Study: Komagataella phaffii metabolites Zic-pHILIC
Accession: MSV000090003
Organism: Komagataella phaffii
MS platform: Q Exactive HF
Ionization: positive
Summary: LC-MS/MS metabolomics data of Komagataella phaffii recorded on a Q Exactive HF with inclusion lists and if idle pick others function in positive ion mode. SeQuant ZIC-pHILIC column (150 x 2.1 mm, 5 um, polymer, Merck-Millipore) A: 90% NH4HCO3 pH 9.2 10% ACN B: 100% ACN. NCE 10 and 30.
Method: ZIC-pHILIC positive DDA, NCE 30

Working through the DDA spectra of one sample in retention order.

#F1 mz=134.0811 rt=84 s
56.0089 | 3
56.0497 | 4 C3H6N+
57.8951 | 3
60.0446 | 15 C2H6NO+
72.0445 | 100 C3H6NO+
74.0600 | 27 C3H8NO+
76.0362 | 3
77.9958 | 3
88.0216 | 5
116.0705 | 5 C5H10NO2+
117.1294 | 3
124.9756 | 3
134.0792 | 15
Which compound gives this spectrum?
Ion C5H12NO3+, likely [M+H]+ of C5H11NO3; structure open. Estimated probability 0.99.

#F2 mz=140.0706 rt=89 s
70.0653 | 1
81.0334 | 1
83.8860 | 1
94.0652 | 25 C6H8N+
95.0492 | 1
99.0440 | 1 C5H7O2+
100.0241 | 1
105.0560 | 1
112.0757 | 8 C6H10NO+
122.0601 | 12 C7H8NO+
135.9580 | 1
138.0551 | 11
140.0707 | 100 C7H10NO2+ (precursor)
Identity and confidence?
Composition C7H10NO2+; not identified further. Estimated probability 1.00.

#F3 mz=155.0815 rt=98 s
95.0604 | 13 C5H7N2+
109.0761 | 3
137.0710 | 99 C7H9N2O+
155.0815 | 100 C7H11N2O2+ (precursor)
Which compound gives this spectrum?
Ion C7H11N2O2+, likely [M+H]+ of C7H10N2O2; structure open. Estimated probability 0.96.

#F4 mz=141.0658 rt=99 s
81.0448 | 11 C4H5N2+
82.0526 | 3
95.0604 | 20 C5H7N2+
111.0554 | 13 C5H7N2O+
123.0553 | 72 C6H7N2O+
141.0659 | 100 C6H9N2O2+ (precursor)
Which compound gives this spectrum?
Ion C6H9N2O2+, likely [M+H]+ of C6H8N2O2; structure open. Estimated probability 0.97.
Chance of each structure for C6H8N2O2 [M+H]+: 2-hydroxy-3-(1H-imidazol-5-yl)propanal, O=CC(O)Cc1cnc[nH]1: 29% | imidazole propionate, O=C(O)CCc1c[nH]cn1: 3% | something else: 68%

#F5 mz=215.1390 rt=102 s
74.0002 | 1
95.0604 | 9 C5H7N2+
109.0761 | 17 C6H9N2+
123.0917 | 5 C7H11N2+
139.0867 | 8 C7H11N2O+
151.0867 | 28 C8H11N2O+
167.1179 | 3 C9H15N2O+
169.0972 | 43 C8H13N2O2+
179.1179 | 3 C10H15N2O+
197.0919 | 1
197.1286 | 16 C10H17N2O2+
215.1392 | 100 C10H19N2O3+ (precursor)
What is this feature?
Ion C10H19N2O3+, likely [M+H]+ of C10H18N2O3; structure open. Estimated probability 0.97.

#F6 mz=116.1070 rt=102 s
56.0498 | 8 C3H6N+
57.0338 | 8 C3H5O+
70.0341 | 4
70.0652 | 52 C4H8N+
71.0492 | 11 C4H7O+
71.0856 | 9 C5H11+
73.0284 | 6
73.0522 | 10
77.0525 | 4
79.0543 | 8
81.0699 | 60 C6H9+
87.0442 | 21
88.0757 | 12 C4H10NO+
88.9130 | 3
98.0601 | 51
98.0965 | 93 C6H12N+
99.0805 | 16 C6H11O+
116.1070 | 100 C6H14NO+ (precursor)
Annotation?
Composition C6H14NO+; not identified further. Estimated probability 1.00.

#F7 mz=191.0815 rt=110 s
146.0600 | 3
162.0550 | 100 C9H8NO2+
162.0788 | 5
173.0710 | 23 C10H9N2O+
174.0550 | 27 C10H8NO2+
174.0744 | 35
174.0788 | 5
191.0815 | 33 C10H11N2O2+ (precursor)
What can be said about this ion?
Composition C10H11N2O2+; not identified further. Estimated probability 0.97.

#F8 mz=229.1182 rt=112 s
70.0652 | 1
98.0965 | 1
111.0703 | 1
111.0917 | 32 C6H11N2+
114.0550 | 9 C5H8NO2+
116.0706 | 3 C5H10NO2+
139.1230 | 5 C8H15N2+
142.0865 | 3 C7H12NO2+
155.0815 | 13 C7H11N2O2+
170.9055 | 1
181.1337 | 1
183.0766 | 2 C8H11N2O3+
183.1129 | 38 C9H15N2O2+
193.1342 | 1
201.0871 | 8 C8H13N2O4+
211.1076 | 1
211.1442 | 1
229.1185 | 100 C10H17N2O4+ (precursor)
Identity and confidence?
Ion C10H17N2O4+, likely [M+H]+ of C10H16N2O4; structure open. Likely class: Carboxylic acids and derivatives. Estimated probability 0.74.

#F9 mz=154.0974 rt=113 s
73.9319 | 1
81.0448 | 6 C4H5N2+
82.0524 | 1
83.0603 | 3 C4H7N2+
95.0604 | 22 C5H7N2+
107.0604 | 1 C6H7N2+
109.0761 | 2 C6H9N2+
123.0553 | 6 C6H7N2O+
124.0870 | 15 C6H10N3+
125.0710 | 11 C6H9N2O+
136.0870 | 20 C7H10N3+
154.0976 | 100 C7H12N3O+ (precursor)
What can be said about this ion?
Composition C7H12N3O+; not identified further. Estimated probability 1.00.

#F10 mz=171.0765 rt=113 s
84.0445 | 39 C4H6NO+
89.0710 | 4
125.1074 | 17
126.0913 | 2
130.0500 | 100 C5H8NO3+
142.0863 | 2
171.0766 | 3 C7H11N2O3+ (precursor)
What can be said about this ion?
Composition C7H11N2O3+; not identified further. Estimated probability 1.00.

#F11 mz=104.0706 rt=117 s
56.0497 | 5 C3H6N+
58.0654 | 19 C3H8N+
60.0446 | 21 C2H6NO+
74.0601 | 45 C3H8NO+
86.0601 | 100 C4H8NO+
104.0707 | 29 C4H10NO2+ (precursor)
Which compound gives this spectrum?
Ion C4H10NO2+, likely [M+H]+ of C4H9NO2; structure open. Estimated probability 0.95.
Chance of each structure for C4H9NO2 [M+H]+: [3-(hydroxymethyl)aziridin-2-yl]methanol, OCC1NC1CO: 6% | 2-(2-hydroxyethylamino)acetaldehyde, O=CCNCCO: 5% | something else: 89%

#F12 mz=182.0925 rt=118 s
58.0654 | 1
81.0448 | 9 C4H5N2+
84.0445 | 2 C4H6NO+
88.0393 | 1
95.0605 | 7 C5H7N2+
107.0604 | 1 C6H7N2+
109.0761 | 11 C6H9N2+
125.0710 | 2 C6H9N2O+
136.0870 | 1 C7H10N3+
138.1026 | 1 C7H12N3+
141.0786 | 2
154.0976 | 12 C7H12N3O+
164.0820 | 27 C8H10N3O+
182.0926 | 100 C8H12N3O2+ (precursor)
Annotation?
Ion C8H12N3O2+, likely [M+H]+ of C8H11N3O2; structure open. Estimated probability 0.99.

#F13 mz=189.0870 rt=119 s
84.0445 | 17 C4H6NO+
129.0659 | 4 C5H9N2O2+
130.0500 | 100 C5H8NO3+
143.0816 | 2 C6H11N2O2+
147.0765 | 5 C5H11N2O3+
171.0766 | 3 C7H11N2O3+
172.0605 | 11 C7H10NO4+
Which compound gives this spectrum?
[M+H]+, C7H12N2O4, CC(=O)NC(CCC(N)=O)C(=O)O, Aceglutamide [level 2] Isomers are not excluded.

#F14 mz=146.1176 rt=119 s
72.0808 | 7 C4H10N+
86.0965 | 100 C5H12N+
100.0757 | 3
100.1121 | 18 C6H14N+
110.0601 | 2
112.1122 | 3
128.0706 | 16
129.1388 | 2
146.1176 | 50 C7H16NO2+ (precursor)
Identity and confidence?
Composition C7H16NO2+; not identified further. Estimated probability 1.00.

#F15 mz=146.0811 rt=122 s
67.0544 | 3
72.0808 | 7 C4H10N+
82.0652 | 3
83.0492 | 3
83.0856 | 3
84.0808 | 16 C5H10N+
86.0601 | 4 C4H8NO+
86.0965 | 80
100.0757 | 5 C5H10NO+
100.1121 | 24
110.0602 | 16 C6H8NO+
111.0441 | 4
112.1122 | 3
128.0706 | 100 C6H10NO2+
129.0548 | 3
146.0813 | 12 C6H12NO3+ (precursor)
What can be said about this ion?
Ion C6H12NO3+, likely [M+H]+ of C6H11NO3; structure open. Estimated probability 0.78.

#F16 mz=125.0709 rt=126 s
80.0495 | 7 C5H6N+
82.0652 | 16 C5H8N+
108.0444 | 100 C6H6NO+
123.0553 | 9
125.0710 | 46 C6H9N2O+ (precursor)
Which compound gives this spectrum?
Composition C6H9N2O+; not identified further. Estimated probability 1.00.

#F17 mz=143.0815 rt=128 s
81.0448 | 23 C4H5N2+
82.0652 | 9
84.0444 | 6 C4H6NO+
95.0604 | 20 C5H7N2+
108.0444 | 11 C6H6NO+
125.0710 | 100 C6H9N2O+
126.0550 | 16 C6H8NO2+
143.0816 | 70 C6H11N2O2+ (precursor)
Identity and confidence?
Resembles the [M+H]+ spectrum of Histidinol (NC(CO)Cc1cnc[nH]1, m/z 142.0975); the precursor differs by +O -HN. (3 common, 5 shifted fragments) Formula C6H10N2O2, [M+H]+. Probably NH replaced by O (such as amide to acid); the site is not known. The link is tentative.

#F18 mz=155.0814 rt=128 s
95.0604 | 21 C5H7N2+
109.0397 | 4 C5H5N2O+
109.0761 | 3
137.0710 | 100 C7H9N2O+
155.0816 | 56 C7H11N2O2+ (precursor)
Best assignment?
Ion C7H11N2O2+, likely [M+H]+ of C7H10N2O2; structure open. Estimated probability 1.00.
